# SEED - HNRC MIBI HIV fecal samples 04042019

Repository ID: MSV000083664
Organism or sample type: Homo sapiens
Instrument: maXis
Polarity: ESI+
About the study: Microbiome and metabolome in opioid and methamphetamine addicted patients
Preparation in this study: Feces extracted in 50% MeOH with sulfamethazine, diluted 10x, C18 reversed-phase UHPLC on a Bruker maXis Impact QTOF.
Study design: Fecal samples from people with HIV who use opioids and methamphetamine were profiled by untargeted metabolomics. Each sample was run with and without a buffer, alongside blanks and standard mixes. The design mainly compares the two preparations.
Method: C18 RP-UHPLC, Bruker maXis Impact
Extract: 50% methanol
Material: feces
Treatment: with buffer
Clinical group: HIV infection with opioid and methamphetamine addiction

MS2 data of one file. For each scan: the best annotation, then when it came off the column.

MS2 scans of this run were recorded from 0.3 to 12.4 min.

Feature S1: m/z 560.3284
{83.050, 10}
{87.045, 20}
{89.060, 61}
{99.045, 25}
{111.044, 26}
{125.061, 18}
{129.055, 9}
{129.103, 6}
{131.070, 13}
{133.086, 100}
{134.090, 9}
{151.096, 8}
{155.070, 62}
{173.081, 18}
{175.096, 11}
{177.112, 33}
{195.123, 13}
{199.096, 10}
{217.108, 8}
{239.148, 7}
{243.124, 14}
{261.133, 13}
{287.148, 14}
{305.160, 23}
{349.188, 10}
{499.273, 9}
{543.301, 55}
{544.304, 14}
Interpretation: C24H50NO13+; most likely C24H46O13 as [M+NH4]+. No structure assigned. RT 189 s.
Fragment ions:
83.050 C5H7O+
87.045 C4H7O2+
89.060 C4H9O2+
99.045 C5H7O2+
111.044 C6H7O2+
125.061 C7H9O2+
129.055 C6H9O3+
131.070 C6H11O3+
151.096 C6H15O4+
155.070 C8H11O3+
173.081 C8H13O4+
175.096 C8H15O4+
177.112 C8H17O4+
195.123 C8H19O5+
199.096 C10H15O4+
217.108 C10H17O5+
239.148 C10H23O6+
243.124 C12H19O5+
261.133 C12H21O6+
287.148 C14H23O6+
305.160 C14H25O7+
499.273 C22H43O12+ loss of C2H7NO
543.301 C24H47O13+ loss of NH3

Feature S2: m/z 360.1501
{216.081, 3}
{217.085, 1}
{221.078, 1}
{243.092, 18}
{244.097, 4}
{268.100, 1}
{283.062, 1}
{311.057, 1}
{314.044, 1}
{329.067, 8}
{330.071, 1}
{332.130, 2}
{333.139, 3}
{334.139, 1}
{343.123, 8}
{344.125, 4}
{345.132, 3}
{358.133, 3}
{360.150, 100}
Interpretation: C25H18N3+; most likely C25H17N3 as [M+H]+. No structure assigned. RT 281 s.
Structure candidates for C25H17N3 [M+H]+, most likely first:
Turbomycin A, C1=Nc2ccccc2C1=C(c1c[nH]c2ccccc12)c1c[nH]c2ccccc12 0.25
2,3-bis(1H-indol-3-yl)quinoline, c1ccc2nc(-c3c[nH]c4ccccc34)c(-c3c[nH]c4ccccc34)cc2c1 0.05
2-[bis(1H-indol-2-yl)methylidene]indole, C1=c2ccccc2=NC1=C(c1cc2ccccc2[nH]1)c1cc2ccccc2[nH]1 0.04
none of these 0.66
Fragment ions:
216.081 C16H10N+
243.092 C17H11N2+
333.139 C24H17N2+ loss of HCN
343.123 C25H15N2+ loss of NH3
360.150 C25H18N3+ precursor

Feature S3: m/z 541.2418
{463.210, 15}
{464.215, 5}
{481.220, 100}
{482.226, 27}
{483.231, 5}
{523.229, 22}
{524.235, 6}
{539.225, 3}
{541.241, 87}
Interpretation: C28H38NaO9+; most likely C28H38O9 as [M+Na]+. No structure assigned. RT 285 s.
Fragment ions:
481.220 C26H34NaO7+ loss of C2H4O2
523.229 C28H36NaO8+ loss of H2O
541.241 C28H38NaO9+ precursor

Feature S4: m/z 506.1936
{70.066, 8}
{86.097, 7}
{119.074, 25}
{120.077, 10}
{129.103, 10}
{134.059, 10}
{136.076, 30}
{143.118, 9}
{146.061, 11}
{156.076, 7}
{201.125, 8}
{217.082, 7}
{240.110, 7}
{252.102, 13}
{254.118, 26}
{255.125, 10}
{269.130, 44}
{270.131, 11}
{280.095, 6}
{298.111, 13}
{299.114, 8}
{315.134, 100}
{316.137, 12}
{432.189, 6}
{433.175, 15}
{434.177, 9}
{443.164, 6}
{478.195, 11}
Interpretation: C27H28N3O7+; most likely C27H27N3O7 as [M+H]+. No structure assigned. Likely class: Carboxylic acids and derivatives. RT 161 s.
Structure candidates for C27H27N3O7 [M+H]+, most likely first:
NC1Cc2ccc(O)c(c2)Oc2ccc(cc2)CC(C(=O)O)NC(=O)C(Cc2ccc(O)cc2)NC1=O (in silico) 0.14
NC1Cc2ccc(cc2)Oc2cc(ccc2O)CC(C(=O)O)N=C(O)C(Cc2ccc(O)cc2)N=C1O (in silico) 0.03
none of these 0.83
Fragment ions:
70.066 C4H8N+
86.097 C5H12N+
129.103 C6H13N2O+
134.059 C8H8NO+
136.076 C8H10NO+
143.118 C7H15N2O+
146.061 C9H8NO+
156.076 C6H10N3O2+
201.125 C9H17N2O3+
217.082 C8H13N2O5+
240.110 C8H18NO7+
252.102 C16H14NO2+
254.118 C16H16NO2+
255.125 C13H19O5+
269.130 C16H17N2O2+
299.114 C14H19O7+
315.134 C17H19N2O4+
433.175 C25H25N2O5+ loss of C2H3NO2
443.164 C26H23N2O5+ loss of CH5NO2
478.195 C26H28N3O6+ loss of CO

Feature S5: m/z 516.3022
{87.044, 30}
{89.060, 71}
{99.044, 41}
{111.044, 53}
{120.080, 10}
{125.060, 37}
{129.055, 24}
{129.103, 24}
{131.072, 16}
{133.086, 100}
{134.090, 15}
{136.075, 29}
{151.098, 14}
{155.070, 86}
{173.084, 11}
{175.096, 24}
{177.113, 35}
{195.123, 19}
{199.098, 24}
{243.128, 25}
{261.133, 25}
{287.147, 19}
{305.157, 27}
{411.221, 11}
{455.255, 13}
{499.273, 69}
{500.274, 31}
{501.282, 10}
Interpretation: The ion is C22H46NO12+. RT 183 s.
Fragment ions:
87.044 C4H7O2+
89.060 C4H9O2+
99.044 C5H7O2+
111.044 C6H7O2+
125.060 C7H9O2+
129.055 C6H9O3+
131.072 C6H11O3+
151.098 C6H15O4+
155.070 C8H11O3+
177.113 C8H17O4+
195.123 C8H19O5+
199.098 C10H15O4+
261.133 C12H21O6+
411.221 C18H35O10+
499.273 C22H43O12+ loss of NH3

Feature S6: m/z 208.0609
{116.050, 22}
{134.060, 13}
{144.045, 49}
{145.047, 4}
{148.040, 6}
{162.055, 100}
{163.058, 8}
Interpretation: C10H10NO4+; most likely C10H9NO4 as [M+H]+. No structure assigned. Likely class: Indoles and derivatives. RT 88 s.
Structure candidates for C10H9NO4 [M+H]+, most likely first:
2-(7-hydroxy-2-oxo-1,3-dihydroindol-3-yl)acetic acid, O=C(O)CC1C(=O)Nc2c(O)cccc21 0.14
2-(6-hydroxy-2-oxo-1,3-dihydroindol-3-yl)acetic acid, O=C(O)CC1C(=O)Nc2cc(O)ccc21 0.05
2-(5-hydroxy-2-oxo-1,3-dihydroindol-3-yl)acetic acid, O=C(O)CC1C(=O)Nc2ccc(O)cc21 (in silico) 0.03
none of these 0.78
Fragment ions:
116.050 C8H6N+ loss of C2H4O4
134.060 C8H8NO+ loss of C2H2O3
144.045 C9H6NO+ loss of CH2O2 + H2O
148.040 C8H6NO2+ loss of C2H4O2
162.055 C9H8NO2+ loss of CH2O2

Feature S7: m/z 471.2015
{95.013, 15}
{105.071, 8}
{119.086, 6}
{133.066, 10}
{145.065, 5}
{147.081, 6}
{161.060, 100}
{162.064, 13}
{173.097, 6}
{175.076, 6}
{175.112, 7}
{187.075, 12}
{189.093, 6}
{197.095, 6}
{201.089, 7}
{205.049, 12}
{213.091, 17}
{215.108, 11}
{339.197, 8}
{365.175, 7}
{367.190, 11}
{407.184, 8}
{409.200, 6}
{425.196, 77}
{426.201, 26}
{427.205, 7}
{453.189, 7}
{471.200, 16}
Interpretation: Tentative: Limonin (C26H30O8, [M+H]+), CC1(C)OC2CC(=O)OCC23C1CC(=O)C1(C)C3CCC2(C)C(c3ccoc3)OC(=O)C3OC321, or a close isomer. RT 295 s.
Fragment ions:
95.013 C5H3O2+
105.071 C8H9+
119.086 C9H11+
133.066 C9H9O+
145.065 C10H9O+
147.081 C10H11O+
161.060 C10H9O2+
175.076 C11H11O2+
187.075 C12H11O2+
197.095 C14H13O+
205.049 C11H9O4+
213.091 C14H13O2+
215.108 C14H15O2+
339.197 C22H27O3+
365.175 C23H25O4+
367.190 C23H27O4+
407.184 C25H27O5+ loss of CH2O2 + H2O
409.200 C25H29O5+ loss of CH2O3
425.196 C25H29O6+ loss of CH2O2
453.189 C26H29O7+ loss of H2O
471.200 C26H31O8+ precursor

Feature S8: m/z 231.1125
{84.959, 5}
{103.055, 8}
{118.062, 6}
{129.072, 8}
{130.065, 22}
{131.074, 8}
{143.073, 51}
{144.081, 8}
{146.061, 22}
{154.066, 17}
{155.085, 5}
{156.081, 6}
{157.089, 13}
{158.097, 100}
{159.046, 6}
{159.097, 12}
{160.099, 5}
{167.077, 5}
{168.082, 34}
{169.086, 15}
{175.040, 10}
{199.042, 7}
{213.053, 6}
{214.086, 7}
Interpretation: Formula C13H14N2O2, ion [M+H]+. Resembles Tetrahydroharman-3-carboxylic acid (c1ccc2c3c([nH]c2c1)C(C)NC(C(=O)O)C3) but not peak for peak; possibly an isomer. RT 101 s.
Fragment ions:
130.065 C9H8N+
144.081 C10H10N+ loss of C3H5NO2
146.061 C9H8NO+ loss of C4H7NO
154.066 C11H8N+ loss of C2H7NO2
156.081 C11H10N+ loss of C2H5NO2
158.097 C11H12N+ loss of C2H3NO2
168.082 C12H10N+ loss of CH5NO2
214.086 C13H12NO2+ loss of NH3

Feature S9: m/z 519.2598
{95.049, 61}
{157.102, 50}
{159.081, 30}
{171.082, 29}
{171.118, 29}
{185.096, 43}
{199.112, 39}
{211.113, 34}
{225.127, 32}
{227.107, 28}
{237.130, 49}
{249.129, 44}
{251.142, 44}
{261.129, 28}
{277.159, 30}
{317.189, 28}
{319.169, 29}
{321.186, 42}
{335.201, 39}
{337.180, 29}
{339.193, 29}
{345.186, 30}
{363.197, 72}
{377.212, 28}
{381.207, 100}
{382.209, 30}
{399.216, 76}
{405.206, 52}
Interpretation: C28H39O9+; most likely C28H38O9 as [M+H]+. No structure assigned. RT 284 s.
Structure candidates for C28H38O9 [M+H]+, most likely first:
CC(=O)OC1CC(=O)OC(C)(C)C2CC(O)C3(C)C4C(=O)CC(c5ccoc5)C4(C)C(O)C(O)C3C12C 0.09
CC(=O)OC1CC2C(C)(C)OC(=O)CC(O)C2(C)C2C(O)C(O)C3(C)C(c4ccoc4)CC(=O)C3C12C (in silico) 0.09
none of these 0.82
Fragment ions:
95.049 C6H7O+
157.102 C12H13+
159.081 C11H11O+
171.082 C12H11O+
171.118 C13H15+
185.096 C13H13O+
199.112 C14H15O+
211.113 C15H15O+
225.127 C16H17O+
227.107 C15H15O2+
237.130 C17H17O+
249.129 C18H17O+
251.142 C18H19O+
261.129 C19H17O+
277.159 C20H21O+
321.186 C22H25O2+
335.201 C23H27O2+
337.180 C22H25O3+
377.212 C25H29O3+
381.207 C24H29O4+
399.216 C24H31O5+
405.206 C26H29O4+

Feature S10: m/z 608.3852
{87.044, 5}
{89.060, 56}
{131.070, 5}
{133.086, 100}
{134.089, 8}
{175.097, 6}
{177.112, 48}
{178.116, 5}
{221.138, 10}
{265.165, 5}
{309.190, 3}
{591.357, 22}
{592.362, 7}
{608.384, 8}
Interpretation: C26H54O14, [M+NH4]+: HO-PEG13-OH or an isomer (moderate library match). OCCOCCOCCOCCOCCOCCOCCOCCOCCOCCOCCOCCOCCO. RT 202 s.
Fragment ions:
87.044 C4H7O2+
89.060 C4H9O2+
177.112 C8H17O4+
221.138 C10H21O5+
265.165 C12H25O6+
309.190 C14H29O7+
608.384 C26H58NO14+ precursor

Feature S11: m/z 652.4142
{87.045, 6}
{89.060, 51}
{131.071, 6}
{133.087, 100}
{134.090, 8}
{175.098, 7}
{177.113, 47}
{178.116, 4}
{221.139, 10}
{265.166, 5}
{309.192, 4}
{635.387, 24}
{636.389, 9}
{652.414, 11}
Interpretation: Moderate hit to HO-PEG14-OH, OCCOCCOCCOCCOCCOCCOCCOCCOCCOCCOCCOCCOCCOCCO; C28H58O15 as [M+NH4]+. The formula is firmer than the structure. RT 207 s.
Fragment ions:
87.045 C4H7O2+
89.060 C4H9O2+
131.071 C6H11O3+
175.098 C8H15O4+
177.113 C8H17O4+
221.139 C10H21O5+
309.192 C14H29O7+
635.387 C28H59O15+ loss of NH3
652.414 C28H62NO15+ precursor

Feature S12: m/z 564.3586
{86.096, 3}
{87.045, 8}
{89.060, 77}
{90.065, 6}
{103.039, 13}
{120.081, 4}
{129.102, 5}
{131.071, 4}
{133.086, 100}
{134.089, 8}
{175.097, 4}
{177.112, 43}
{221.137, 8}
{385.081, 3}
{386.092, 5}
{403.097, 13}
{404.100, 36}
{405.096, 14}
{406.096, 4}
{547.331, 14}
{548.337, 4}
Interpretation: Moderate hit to dodecaethylene glycol, OCCOCCOCCOCCOCCOCCOCCOCCOCCOCCOCCOCCO; C24H50O13 as [M+NH4]+. The formula is firmer than the structure. Compound class: Organic oxygen compounds > Organooxygen compounds. RT 199 s.
Fragment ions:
87.045 C4H7O2+
89.060 C4H9O2+
131.071 C6H11O3+
175.097 C8H15O4+
177.112 C8H17O4+
547.331 C24H51O13+ loss of NH3

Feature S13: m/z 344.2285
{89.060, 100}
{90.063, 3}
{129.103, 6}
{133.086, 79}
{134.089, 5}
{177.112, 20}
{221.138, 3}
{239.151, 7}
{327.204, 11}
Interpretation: Best structure, with high confidence: heptaethylene glycol, OCCOCCOCCOCCOCCOCCOCCO (C14H30O8, [M+NH4]+). Likely class: Organooxygen compounds. RT 153 s.
Structure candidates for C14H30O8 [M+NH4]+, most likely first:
heptaethylene glycol, OCCOCCOCCOCCOCCOCCOCCO 0.95
none of these 0.05
Fragment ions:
89.060 C4H9O2+ from *CCOCCO
177.112 C8H17O4+ from *CCOCCOCCOCCO
239.151 C10H23O6+ from *OCCOCCOCCOCCOCCO
327.204 C14H31O8+ loss of NH3

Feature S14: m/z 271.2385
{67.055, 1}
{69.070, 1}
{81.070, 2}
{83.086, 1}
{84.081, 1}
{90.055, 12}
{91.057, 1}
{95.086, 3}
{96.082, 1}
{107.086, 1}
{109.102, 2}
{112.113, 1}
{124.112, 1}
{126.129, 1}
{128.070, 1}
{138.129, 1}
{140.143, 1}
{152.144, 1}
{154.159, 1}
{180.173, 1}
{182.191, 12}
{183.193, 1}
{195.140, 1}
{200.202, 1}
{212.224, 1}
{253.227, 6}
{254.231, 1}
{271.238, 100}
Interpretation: Best ion formula, uncertain: C15H31N2O2+. RT 294 s.
Fragment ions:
67.055 C5H7+
69.070 C5H9+
81.070 C6H9+
83.086 C6H11+
84.081 C5H10N+
90.055 C3H8NO2+
95.086 C7H11+
96.082 C6H10N+
107.086 C8H11+
109.102 C8H13+
112.113 C7H14N+
124.112 C8H14N+
126.129 C8H16N+
128.070 C6H10NO2+
138.129 C9H16N+
140.143 C9H18N+
152.144 C10H18N+
154.159 C10H20N+
182.191 C12H24N+ loss of C3H7NO2
200.202 C12H26NO+ loss of C3H5NO
253.227 C15H29N2O+ loss of H2O
271.238 C15H31N2O2+ precursor

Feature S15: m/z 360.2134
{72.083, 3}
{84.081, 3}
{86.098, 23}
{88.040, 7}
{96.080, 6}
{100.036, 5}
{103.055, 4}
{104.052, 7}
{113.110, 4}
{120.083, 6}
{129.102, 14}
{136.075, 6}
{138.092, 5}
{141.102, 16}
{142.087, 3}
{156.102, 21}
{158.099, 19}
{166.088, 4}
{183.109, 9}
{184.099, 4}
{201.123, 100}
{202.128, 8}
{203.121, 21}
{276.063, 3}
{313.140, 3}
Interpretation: C16H30N3O6+; most likely C16H29N3O6 as [M+H]+. No structure assigned. RT 181 s.
Fragment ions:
86.098 C5H12N+
88.040 C3H6NO2+
96.080 C6H10N+
129.102 C6H13N2O+
138.092 C8H12NO+
141.102 C7H13N2O+
156.102 C8H14NO2+
166.088 C9H12NO2+
201.123 C9H17N2O3+

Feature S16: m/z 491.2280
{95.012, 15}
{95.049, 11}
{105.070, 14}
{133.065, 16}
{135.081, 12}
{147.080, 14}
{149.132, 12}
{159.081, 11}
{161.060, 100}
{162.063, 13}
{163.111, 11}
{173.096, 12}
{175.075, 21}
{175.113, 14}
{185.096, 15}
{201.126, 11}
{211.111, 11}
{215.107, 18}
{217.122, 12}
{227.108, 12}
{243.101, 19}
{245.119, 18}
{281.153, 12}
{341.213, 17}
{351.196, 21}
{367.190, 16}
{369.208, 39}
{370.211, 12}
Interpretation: C26H35O9+; most likely C26H34O9 as [M+H]+. No structure assigned. RT 276 s.
Structure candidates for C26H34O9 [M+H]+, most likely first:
Deacetylnomilinic acid, CC(C)(O)C1CC(=O)C2(C)C(CCC3(C)C(c4ccoc4)OC(=O)C4OC432)C1(C)C(O)CC(=O)O 0.28
none of these 0.72
Fragment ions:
95.012 C5H3O2+
95.049 C6H7O+
105.070 C8H9+
133.065 C9H9O+
135.081 C9H11O+
147.080 C10H11O+
149.132 C11H17+
159.081 C11H11O+
161.060 C10H9O2+
163.111 C11H15O+
173.096 C12H13O+
175.075 C11H11O2+
175.113 C12H15O+
185.096 C13H13O+
211.111 C15H15O+
215.107 C14H15O2+
217.122 C14H17O2+
227.108 C15H15O2+
243.101 C15H15O3+
245.119 C15H17O3+
281.153 C19H21O2+
341.213 C22H29O3+
351.196 C23H27O3+
367.190 C23H27O4+
369.208 C23H29O4+

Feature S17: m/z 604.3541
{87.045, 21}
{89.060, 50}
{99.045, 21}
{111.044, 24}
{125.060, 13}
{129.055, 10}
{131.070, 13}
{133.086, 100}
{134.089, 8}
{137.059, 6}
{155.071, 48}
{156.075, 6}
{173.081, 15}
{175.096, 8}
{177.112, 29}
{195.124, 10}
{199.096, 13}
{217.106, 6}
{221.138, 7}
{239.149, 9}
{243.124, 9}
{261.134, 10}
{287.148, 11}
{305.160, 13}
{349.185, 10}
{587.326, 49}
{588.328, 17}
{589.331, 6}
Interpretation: C26H54NO14+; most likely C26H50O14 as [M+NH4]+. No structure assigned. RT 196 s.
Fragment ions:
87.045 C4H7O2+
89.060 C4H9O2+
99.045 C5H7O2+
111.044 C6H7O2+
125.060 C7H9O2+
129.055 C6H9O3+
131.070 C6H11O3+
137.059 C8H9O2+
155.071 C8H11O3+
173.081 C8H13O4+
175.096 C8H15O4+
177.112 C8H17O4+
195.124 C8H19O5+
199.096 C10H15O4+
217.106 C10H17O5+
221.138 C10H21O5+
239.149 C10H23O6+
243.124 C12H19O5+
261.134 C12H21O6+
287.148 C14H23O6+
305.160 C14H25O7+
587.326 C26H51O14+ loss of NH3

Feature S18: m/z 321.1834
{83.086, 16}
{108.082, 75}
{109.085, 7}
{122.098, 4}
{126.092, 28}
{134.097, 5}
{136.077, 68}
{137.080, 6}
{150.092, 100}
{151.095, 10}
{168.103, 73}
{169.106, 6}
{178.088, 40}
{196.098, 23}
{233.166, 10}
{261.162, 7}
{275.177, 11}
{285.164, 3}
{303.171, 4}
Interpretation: C17H25N2O4+; most likely C17H24N2O4 as [M+H]+. No structure assigned. RT 234 s.
Fragment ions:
83.086 C6H11+
108.082 C7H10N+
126.092 C7H12NO+
134.097 C9H12N+
136.077 C8H10NO+
150.092 C9H12NO+
168.103 C9H14NO2+
178.088 C10H12NO2+
196.098 C10H14NO3+
233.166 C14H21N2O+ loss of C3H4O3
261.162 C15H21N2O2+ loss of C2H4O2
275.177 C16H23N2O2+ loss of CH2O2

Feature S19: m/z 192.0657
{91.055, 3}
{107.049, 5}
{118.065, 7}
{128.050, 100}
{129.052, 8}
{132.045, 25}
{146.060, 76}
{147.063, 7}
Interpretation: Level 2: (2-oxo-2,3-dihydro-1H-indol-3-yl)acetic acid | C10H9NO3 | [M+H]+ | O=C(O)CC1C(O)=Nc2ccccc21. Compound class: Organoheterocyclic compounds / Indoles and derivatives. RT 148 s.
Fragment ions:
91.055 C7H7+ benzyl/tropylium
118.065 C8H8N+ loss of C2H2O3
128.050 C9H6N+ loss of CH2O2 + H2O
132.045 C8H6NO+ from *C1C(O)=Nc2ccccc21
146.060 C9H8NO+ loss of CH2O2

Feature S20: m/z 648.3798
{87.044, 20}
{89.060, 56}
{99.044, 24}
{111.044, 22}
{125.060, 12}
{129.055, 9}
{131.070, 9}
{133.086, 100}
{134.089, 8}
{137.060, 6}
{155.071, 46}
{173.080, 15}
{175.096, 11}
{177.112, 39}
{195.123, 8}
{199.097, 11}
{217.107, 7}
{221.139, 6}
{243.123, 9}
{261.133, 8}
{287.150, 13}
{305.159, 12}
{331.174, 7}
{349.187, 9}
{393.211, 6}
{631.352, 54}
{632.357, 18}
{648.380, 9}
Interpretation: C28H58NO15+; most likely C28H54O15 as [M+NH4]+. No structure assigned. RT 200 s.
Structure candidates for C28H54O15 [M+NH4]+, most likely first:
OCCOCCOCCOCCOCCOCCOC1COC2C(OCCOCCOCCOCCOCCO)COC12 (in silico) 0.08
O=C(O)CCCCC(=O)OCCOCCOCCOCCOCCOCCOCCOCCOCCOCCOCCO 0.05
none of these 0.87
Fragment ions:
87.044 C4H7O2+
89.060 C4H9O2+
99.044 C5H7O2+
111.044 C6H7O2+
125.060 C7H9O2+
129.055 C6H9O3+
131.070 C6H11O3+
137.060 C8H9O2+
155.071 C8H11O3+
173.080 C8H13O4+
175.096 C8H15O4+
177.112 C8H17O4+
195.123 C8H19O5+
199.097 C10H15O4+
217.107 C10H17O5+
221.139 C10H21O5+
243.123 C12H19O5+
261.133 C12H21O6+
287.150 C14H23O6+
305.159 C14H25O7+
331.174 C16H27O7+
349.187 C16H29O8+
631.352 C28H55O15+ loss of NH3
648.380 C28H58NO15+ precursor
